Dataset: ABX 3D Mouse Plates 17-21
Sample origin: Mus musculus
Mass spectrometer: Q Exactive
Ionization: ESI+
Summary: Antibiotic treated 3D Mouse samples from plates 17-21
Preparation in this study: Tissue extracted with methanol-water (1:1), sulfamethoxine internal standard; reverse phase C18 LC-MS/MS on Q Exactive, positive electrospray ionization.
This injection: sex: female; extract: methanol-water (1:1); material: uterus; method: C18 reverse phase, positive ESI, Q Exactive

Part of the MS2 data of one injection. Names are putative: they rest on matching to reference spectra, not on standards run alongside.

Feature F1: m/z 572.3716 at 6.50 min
60.0812 (6) <C3H10N+>, 86.0966 (23) <C5H12N+>, 104.1071 (88) <C5H14NO+>, 124.9998 (7) <C2H6O4P+>, 184.0735 (100) <C5H15NO4P+>, 185.0769 (2), 554.3630 (3), 572.3731 (5) <C30H55NO7P+ precursor>
Annotation: [M+H]+ of LPC 22:4, C30H54NO7P (rule-based lipid annotation).

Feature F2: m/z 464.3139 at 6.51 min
55.0548 (4) <C4H7+>, 67.0546 (6) <C5H7+>, 69.0703 (6) <C5H9+>, 70.0655 (4) <C4H8N+>, 81.0701 (8) <C6H9+>, 83.0857 (4) <C6H11+>, 84.0810 (10) <C5H10N+>, 95.0856 (9) <C7H11+>, 98.9842 (5) <H4O4P+>, 109.1012 (3), 155.0103 (5) <C3H8O5P+>, 292.2997 (100) <C20H38N+>, 293.3032 (9), 310.3102 (61) <C20H40NO+>, 311.3138 (6), 390.2773 (8) <C20H41NO4P+>, 446.3032 (25) <C23H45NO5P+>, 464.3142 (28) <C23H47NO6P+ precursor>
Annotation: C23H47NO6P+; most likely C23H46NO6P as [M+H]+. No structure assigned.
Ranked candidates for C23H46NO6P [M+H]+: CCCCCC=CCC=CCCCCCCCCNCCOP(=O)(O)OCC(O)CO (in silico), p=13%; not listed, p=87%

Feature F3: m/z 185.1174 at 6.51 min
55.0185 (6) <C3H3O+>, 55.0548 (63) <C4H7+>, 67.0547 (13) <C5H7+>, 69.0339 (8) <C4H5O+>, 69.0702 (11) <C5H9+>, 79.0545 (21) <C6H7+>, 81.0701 (16) <C6H9+>, 83.0495 (4) <C5H7O+>, 83.0858 (44) <C6H11+>, 86.0965 (6), 93.0700 (8) <C7H9+>, 97.1013 (100) <C7H13+>, 107.0857 (32) <C8H11+>, 120.9650 (26), 125.0962 (44) <C8H13O+>, 135.0806 (9) <C9H11O+>, 143.0858 (8), 143.9809 (6)
Annotation: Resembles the [M+H-H2O]+ spectrum of Azelaic acid (O=C(O)CCCCCCCC(=O)O, m/z 171.1016); the precursor differs by +CH2. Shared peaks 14, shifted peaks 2. Ion formula C10H17O3+. Reads as one more CH2 (methylated form or homolog). The scaffold is a hypothesis.

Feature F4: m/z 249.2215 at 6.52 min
55.0548 (11) <C4H7+>, 67.0546 (19) <C5H7+>, 69.0702 (16) <C5H9+>, 71.0859 (12) <C5H11+>, 81.0701 (29) <C6H9+>, 93.0700 (15) <C7H9+>, 95.0856 (35) <C7H11+>, 99.0804 (10) <C6H11O+>, 107.0858 (17) <C8H11+>, 109.1013 (20) <C8H13+>, 121.1017 (17) <C9H13+>, 133.1011 (14) <C10H13+>, 135.1167 (17) <C10H15+>, 137.0962 (11) <C9H13O+>, 161.1328 (13) <C12H17+>, 165.1278 (21) <C11H17O+>, 231.2109 (28) <C17H27+>, 249.2216 (100) <C17H29O+ precursor>
Annotation: The ion is C17H29O+.

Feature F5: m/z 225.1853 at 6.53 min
55.0548 (17) <C4H7+>, 67.0547 (15) <C5H7+>, 69.0703 (24) <C5H9+>, 81.0701 (33) <C6H9+>, 83.0857 (42) <C6H11+>, 93.0701 (19) <C7H9+>, 95.0856 (48) <C7H11+>, 97.0652 (11) <C6H9O+>, 97.1013 (23) <C7H13+>, 109.1014 (37) <C8H13+>, 111.0807 (18) <C7H11O+>, 119.0856 (23) <C9H11+>, 133.1017 (20), 147.1171 (13) <C11H15+>, 175.1485 (100) <C13H19+>, 193.1590 (52) <C13H21O+>, 203.0213 (11), 220.9072 (15)
Annotation: The ion is C14H25O2+. Class: Fatty Acyls.

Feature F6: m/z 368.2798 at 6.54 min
67.0546 (8) <C5H7+>, 71.0859 (12) <C5H11+>, 79.0546 (7) <C6H7+>, 81.0702 (11) <C6H9+>, 93.0699 (12) <C7H9+>, 95.0856 (7) <C7H11+>, 99.0805 (6) <C6H11O+>, 105.0699 (6) <C8H9+>, 107.0855 (7) <C8H11+>, 109.1017 (8) <C8H13+>, 259.2054 (7) <C18H27O+>, 276.2322 (18) <C18H30NO+>, 277.2159 (9) <C18H29O2+>, 291.2314 (11) <C19H31O2+>, 306.2417 (7), 308.2582 (100) <C19H34NO2+>, 309.2638 (9), 350.2697 (9) <C21H36NO3+>
Annotation: The ion is C21H38NO4+.

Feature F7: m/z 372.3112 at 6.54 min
50.0495 (7), 52.0227 (8), 67.0549 (12) <C5H7+>, 71.0862 (64) <C5H11+>, 97.1018 (25) <C7H13+>, 99.0810 (47) <C6H11O+>, 102.1070 (11), 107.0861 (17) <C8H11+>, 125.0966 (62) <C8H13O+>, 135.0812 (13) <C9H11O+>, 203.1282 (16) <C10H19O4+>, 263.1242 (17), 336.2939 (14), 351.0988 (13), 372.3110 (100) <C21H42NO4+ precursor>
Annotation: The ion is C21H42NO4+.
Ranked candidates for C21H38O4 [M+NH4]+: 10-O-[(E)-hex-3-enyl] 1-O-pentyl decanedioate, CCC=CCCOC(=O)CCCCCCCCC(=O)OCCCCC, p=10%; not listed, p=90%

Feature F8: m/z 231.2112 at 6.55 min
67.0546 (11) <C5H7+>, 81.0700 (20) <C6H9+>, 91.0543 (14) <C7H7+>, 93.0702 (20) <C7H9+>, 95.0856 (20) <C7H11+>, 105.0698 (23) <C8H9+>, 107.0859 (13) <C8H11+>, 109.1014 (12) <C8H13+>, 119.0854 (22) <C9H11+>, 121.1007 (19) <C9H13+>, 133.1014 (40) <C10H13+>, 135.1170 (16) <C10H15+>, 147.1166 (32) <C11H15+>, 149.1326 (16) <C11H17+>, 161.1327 (28) <C12H17+>, 171.1167 (6), 175.1484 (17) <C13H19+>, 231.2107 (100) <C17H27+ precursor>
Annotation: The ion is C17H27+.

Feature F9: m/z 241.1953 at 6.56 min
57.0704 (4) <C4H9+>, 69.0704 (5) <C5H9+>, 71.0858 (3) <C5H11+>, 81.0701 (3) <C6H9+>, 117.0700 (10) <C9H9+>, 129.0700 (15) <C10H9+>, 131.0857 (11) <C10H11+>, 143.0856 (16) <C11H11+>, 147.1172 (7) <C11H15+>, 157.1013 (13) <C12H13+>, 159.1165 (6) <C12H15+>, 161.1322 (4) <C12H17+>, 171.1170 (24) <C13H15+>, 173.1326 (29) <C13H17+>, 185.1327 (29) <C14H17+>, 199.1483 (28) <C15H19+>, 208.8837 (2), 241.1953 (100) <C18H25+ precursor>
Annotation: The ion is C18H25+.

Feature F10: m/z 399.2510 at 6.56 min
55.0548 (28) <C4H7+>, 57.0704 (71) <C4H9+ (*CCCC)>, 59.0496 (6) <C3H7O+>, 83.0857 (31) <C6H11+>, 98.9842 (16) <H4O4P+>, 101.0962 (49) <C6H13O+ (*CCOCCCC)>, 124.9999 (6) <C2H6O4P+>, 143.0106 (17) <C2H8O5P+>, 199.0731 (100) <C6H16O5P+>, 200.0768 (3), 243.0991 (3), 299.1616 (33) <C12H28O6P+ (*OP(=O)(OCCOCCCC)OCCOCCCC)>, 399.2494 (4) <C18H40O7P+ precursor>
Annotation: [M+H]+ of C18H39O7P: Tri(butoxyethyl)phosphate, CCCCOCCOP(=O)(OCCOCCCC)OCCOCCCC. Class: Organic phosphoric acids and derivatives.
Ranked candidates for C18H39O7P [M+H]+: Tri(butoxyethyl)phosphate, CCCCOCCOP(=O)(OCCOCCCC)OCCOCCCC, p=97%; not listed, p=3%

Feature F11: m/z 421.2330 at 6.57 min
57.0704 (2) <C4H9+>, 67.0545 (1), 71.0494 (1), 71.0858 (2), 81.0699 (2), 91.0544 (2), 109.1013 (2) <C8H13+>, 141.0889 (1), 146.9818 (42) <C2H5NaO4P+>, 155.0103 (6), 189.7724 (1), 203.0443 (7) <C6H13NaO4P+>, 221.0561 (12) <C6H15NaO5P+>, 321.1437 (33) <C12H27NaO6P+>, 421.2327 (100) <C18H39NaO7P+ precursor>
Annotation: C18H39NaO7P+; most likely C18H39O7P as [M+Na]+. No structure assigned. Class: Organic phosphoric acids and derivatives.
Ranked candidates for C18H39O7P [M+Na]+: Tri(butoxyethyl)phosphate, CCCCOCCOP(=O)(OCCOCCCC)OCCOCCCC, p=17%; not listed, p=83%

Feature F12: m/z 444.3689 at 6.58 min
60.0813 (12) <C3H10N+>, 85.0286 (100) <C4H5O2+>, 97.1012 (3), 103.0390 (3), 144.1017 (3), 145.0499 (6) <C6H9O4+>, 444.3685 (50) <C25H50NO5+ precursor>
Annotation: CAR 18:0;O, C25H49NO5, [M+H]+; acylcarnitine by its class-specific fragments.

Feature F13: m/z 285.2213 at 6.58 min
129.0700 (31) <C10H9+>, 131.0856 (17) <C10H11+>, 141.0700 (6) <C11H9+>, 145.1013 (17) <C11H13+>, 155.0858 (6) <C12H11+>, 157.1014 (19) <C12H13+>, 159.0808 (6) <C11H11O+>, 169.1013 (8) <C13H13+>, 171.1171 (13) <C13H15+>, 183.1170 (16) <C14H15+>, 185.1326 (5) <C14H17+>, 197.1325 (8) <C15H17+>, 201.1273 (13) <C14H17O+>, 201.1637 (6) <C15H21+>, 211.1481 (6) <C16H19+>, 241.1953 (11) <C18H25+>, 267.2108 (21) <C20H27+>, 285.2212 (100) <C20H29O+ precursor>
Annotation: The ion is C20H29O+.

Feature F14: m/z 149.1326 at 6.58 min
55.0549 (3) <C4H7+>, 67.0547 (18) <C5H7+>, 69.0703 (8) <C5H9+>, 79.0545 (23) <C6H7+>, 81.0701 (47) <C6H9+>, 82.0734 (1), 83.0857 (3) <C6H11+>, 91.0544 (5) <C7H7+>, 93.0700 (53) <C7H9+>, 94.0732 (2), 95.0856 (6) <C7H11+>, 105.0699 (4) <C8H9+>, 107.0856 (47) <C8H11+>, 108.0889 (3), 116.9720 (2), 121.1013 (22) <C9H13+>, 122.1046 (1), 149.1327 (100) <C11H17+ precursor>
Annotation: The ion is C11H17+.

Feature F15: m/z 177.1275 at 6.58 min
67.0547 (6) <C5H7+>, 79.0545 (11) <C6H7+>, 81.0701 (16) <C6H9+>, 91.0543 (9) <C7H7+>, 93.0700 (22) <C7H9+>, 97.0650 (4) <C6H9O+>, 105.0700 (6) <C8H9+>, 107.0491 (6) <C7H7O+>, 107.0856 (7) <C8H11+>, 117.0700 (12) <C9H9+>, 121.1013 (7) <C9H13+>, 131.0856 (12) <C10H11+>, 133.1013 (14) <C10H13+>, 135.0802 (4) <C9H11O+>, 135.1170 (5) <C10H15+>, 149.1326 (11) <C11H17+>, 159.1170 (23) <C12H15+>, 177.1275 (100) <C12H17O+ precursor>
Annotation: The ion is C12H17O+.

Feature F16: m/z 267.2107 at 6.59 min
57.0704 (8) <C4H9+>, 67.0547 (9) <C5H7+>, 81.0701 (8) <C6H9+>, 105.0699 (4) <C8H9+>, 129.0699 (11) <C10H9+>, 131.0862 (6) <C10H11+>, 141.0699 (24) <C11H9+>, 143.0859 (5) <C11H11+>, 155.0855 (13) <C12H11+>, 169.1013 (14) <C13H13+>, 183.1171 (38) <C14H15+>, 197.1328 (21) <C15H17+>, 199.1479 (7) <C15H19+>, 201.1637 (4) <C15H21+>, 211.1483 (11) <C16H19+>, 220.9061 (9), 225.1642 (10) <C17H21+>, 267.2107 (100) <C20H27+ precursor>
Annotation: The ion is C20H27+.

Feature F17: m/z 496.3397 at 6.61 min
60.0815 (4) <C3H10N+>, 86.0965 (17) <C5H12N+>, 104.1071 (87) <C5H14NO+>, 125.0005 (6) <C2H6O4P+>, 184.0734 (100) <C5H15NO4P+>, 478.3311 (6) <C24H49NO6P+>, 496.3388 (8) <C24H51NO7P+ precursor>
Annotation: [M+H]+ of LPC 16:0, C24H50NO7P (rule-based lipid annotation). The spectrum gives chain length, not branching or attachment site.

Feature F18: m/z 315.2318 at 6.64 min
117.0699 (28) <C9H9+>, 125.0962 (18) <C8H13O+>, 129.0701 (24) <C10H9+>, 131.0856 (43) <C10H11+>, 143.0862 (24) <C11H11+>, 145.1014 (26) <C11H13+>, 157.1015 (22) <C12H13+>, 169.1009 (17) <C13H13+>, 171.1168 (34) <C13H15+>, 185.0964 (17) <C13H13O+>, 185.1330 (28) <C14H17+>, 199.1120 (27) <C14H15O+>, 199.1486 (20) <C15H19+>, 239.1804 (18) <C18H23+>, 241.1954 (45) <C18H25+>, 265.1946 (20) <C20H25+>, 283.2057 (39) <C20H27O+>, 315.2324 (100) <C21H31O2+ precursor>
Annotation: The ion is C21H31O2+.

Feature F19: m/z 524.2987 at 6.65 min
60.0449 (13), 67.0546 (8), 69.0703 (10), 81.0702 (13) <C6H9+>, 83.0858 (12), 88.0394 (69) <C3H6NO2+>, 95.0857 (11), 97.1012 (9), 98.9842 (14) <H4O4P+>, 106.0500 (43) <C3H8NO3+>, 109.1013 (9) <C8H13+>, 155.0105 (36) <C3H8O5P+>, 173.0210 (9) <C3H10O6P+>, 184.0733 (22), 265.2531 (14) <C18H33O+>, 339.2898 (100) <C21H39O3+>, 340.2924 (12), 352.2845 (9) <C21H38NO3+>
Annotation: Level 3: C24H46NO9P | [M+H]+ | LPS 18:1 or isomer. The chain is known only by its carbons and double bonds.

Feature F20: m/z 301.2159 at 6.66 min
71.0495 (17) <C4H7O+>, 71.0859 (64) <C5H11+>, 81.0702 (16) <C6H9+>, 99.0805 (71) <C6H11O+>, 117.0700 (15) <C9H9+>, 129.0702 (20) <C10H9+>, 131.0857 (16) <C10H11+>, 141.1275 (100) <C9H17O+>, 143.0854 (18) <C11H11+>, 155.0858 (35) <C12H11+>, 157.1013 (14) <C12H13+>, 169.1013 (46) <C13H13+>, 171.1173 (17) <C13H15+>, 187.1119 (21) <C13H15O+>, 199.1117 (17) <C14H15O+>, 239.1796 (43) <C18H23+>, 283.2059 (31) <C20H27O+>, 301.2160 (93) <C20H29O2+ precursor>
Annotation: The ion is C20H29O2+.

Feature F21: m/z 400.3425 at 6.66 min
60.0813 (11) <C3H10N+>, 85.0286 (100) <C4H5O2+>, 144.1020 (3), 341.2687 (5) <C20H37O4+>, 400.3423 (36) <C23H46NO4+ precursor>
Annotation: The ion is C23H46NO4+. Class: Fatty Acyls.

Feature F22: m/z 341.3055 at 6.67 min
55.0549 (7) <C4H7+>, 57.0340 (21) <C3H5O+>, 57.0704 (68) <C4H9+>, 67.0547 (11) <C5H7+>, 69.0702 (14) <C5H9+>, 71.0859 (54) <C5H11+>, 81.0701 (25) <C6H9+>, 83.0857 (18) <C6H11+>, 85.0284 (5) <C4H5O2+>, 85.1013 (33) <C6H13+>, 89.0599 (6), 95.0856 (33) <C7H11+>, 97.1013 (15) <C7H13+>, 109.1012 (15) <C8H13+>, 111.1168 (7) <C8H15+>, 123.1170 (8) <C9H15+>, 285.2787 (7) <C18H37O2+>, 341.3052 (100) <C21H41O3+ precursor>
Annotation: The ion is C21H41O3+. Class: Glycerolipids.

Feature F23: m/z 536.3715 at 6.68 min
60.0813 (5) <C3H10N+>, 86.0967 (16) <C5H12N+>, 104.1071 (89) <C5H14NO+>, 124.9996 (6) <C2H6O4P+>, 184.0735 (100) <C5H15NO4P+>, 518.3627 (4), 536.3737 (9) <C27H55NO7P+ precursor>
Annotation: Fragments are those of a lysophosphatidylcholine. Mass fits LPC 19:1, C27H54NO7P, as [M+H]+. The chain is known only by its carbons and double bonds.

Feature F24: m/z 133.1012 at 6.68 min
55.0548 (5) <C4H7+>, 59.9307 (5), 67.0547 (8) <C5H7+>, 74.9379 (8), 79.0544 (8) <C6H7+>, 89.0021 (59), 90.0007 (13), 91.0543 (100) <C7H7+>, 92.0575 (8), 92.9038 (5), 98.0073 (29), 99.0060 (7), 105.0700 (73) <C8H9+>, 115.9642 (5), 117.9596 (9), 118.9674 (8), 131.0856 (6), 133.1012 (71) <C10H13+ precursor>
Annotation: The ion is C10H13+.

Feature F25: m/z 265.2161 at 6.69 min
67.0545 (61) <C5H7+>, 81.0701 (100) <C6H9+>, 93.0699 (14) <C7H9+>, 95.0856 (69) <C7H11+>, 107.0859 (11) <C8H11+>, 109.1013 (36) <C8H13+>, 121.1011 (25) <C9H13+>, 123.1171 (27) <C9H15+>, 133.1007 (9) <C10H13+>, 135.1172 (26) <C10H15+>, 137.1328 (10) <C10H17+>, 149.1329 (24) <C11H17+>, 167.0856 (9), 181.1016 (47), 195.1170 (37), 215.1801 (11) <C16H23+>, 242.8932 (9), 265.2172 (9) <C17H29O2+ precursor>
Annotation: The ion is C17H29O2+. Class: Fatty Acyls.

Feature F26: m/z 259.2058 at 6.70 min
105.0701 (29) <C8H9+>, 119.0856 (14) <C9H11+>, 131.0853 (22) <C10H11+>, 133.1015 (13) <C10H13+>, 143.0857 (23) <C11H11+>, 145.1014 (29) <C11H13+>, 147.1169 (23) <C11H15+>, 157.1015 (13) <C12H13+>, 159.1174 (21) <C12H15+>, 161.1328 (41) <C12H17+>, 171.1171 (21) <C13H15+>, 173.1324 (19) <C13H17+>, 175.1481 (21) <C13H19+>, 185.1328 (17) <C14H17+>, 207.8761 (14), 225.8864 (20), 241.1952 (47) <C18H25+>, 259.2057 (100) <C18H27O+ precursor>
Annotation: The ion is C18H27O+.

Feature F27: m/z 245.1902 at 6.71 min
91.0542 (13) <C7H7+>, 105.0700 (22) <C8H9+>, 117.0698 (21) <C9H9+>, 119.0853 (8) <C9H11+>, 129.0704 (7) <C10H9+>, 131.0853 (9) <C10H11+>, 133.1014 (21) <C10H13+>, 143.0856 (6) <C11H11+>, 145.1015 (7) <C11H13+>, 147.0806 (8) <C10H11O+>, 147.1166 (13) <C11H15+>, 157.1020 (7) <C12H13+>, 161.1326 (12) <C12H17+>, 171.1172 (10) <C13H15+>, 185.1323 (10) <C14H17+>, 211.1175 (8), 227.1806 (21) <C17H23+>, 245.1899 (100) <C17H25O+ precursor>
Annotation: The ion is C17H25O+.

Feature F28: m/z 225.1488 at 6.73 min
55.0549 (29) <C4H7+>, 67.0546 (23) <C5H7+>, 79.0546 (23) <C6H7+>, 81.0338 (100) <C5H5O+>, 81.0701 (34) <C6H9+>, 83.0494 (25) <C5H7O+>, 83.0858 (53) <C6H11+>, 91.0545 (31) <C7H7+>, 95.0493 (40) <C6H7O+>, 95.0860 (30) <C7H11+>, 105.0701 (22) <C8H9+>, 111.0806 (23) <C7H11O+>, 119.0856 (27) <C9H11+>, 147.1169 (31) <C11H15+>, 175.1121 (23) <C12H15O+>, 175.1485 (38), 193.1226 (58) <C12H17O2+>, 220.9064 (25)
Annotation: C13H21O3+; most likely C13H20O3 as [M+H]+. No structure assigned.
Ranked candidates for C13H20O3 [M+H]+: methyl 8-(furan-2-yl)octanoate, COC(=O)CCCCCCCc1ccco1, p=44%; 1-(furan-2-yl)-6-methoxy-6-methylheptan-3-one, COC(C)(C)CCC(=O)CCc1ccco1, p=4%; not listed, p=52%

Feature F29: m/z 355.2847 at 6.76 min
55.0547 (22) <C4H7+>, 57.0340 (24) <C3H5O+>, 57.0704 (55) <C4H9+>, 67.0547 (34) <C5H7+>, 69.0702 (51) <C5H9+>, 71.0859 (57) <C5H11+>, 81.0701 (96) <C6H9+>, 83.0858 (61) <C6H11+>, 85.1014 (34) <C6H13+>, 95.0856 (100) <C7H11+>, 97.1012 (42) <C7H13+>, 109.1012 (42) <C8H13+>, 123.1168 (38) <C9H15+>, 133.1014 (14) <C10H13+>, 137.1328 (25) <C10H17+>, 155.1432 (35) <C10H19O+>, 245.2276 (23) <C18H29+>, 355.2857 (75) <C21H39O4+ precursor>
Annotation: The ion is C21H39O4+.
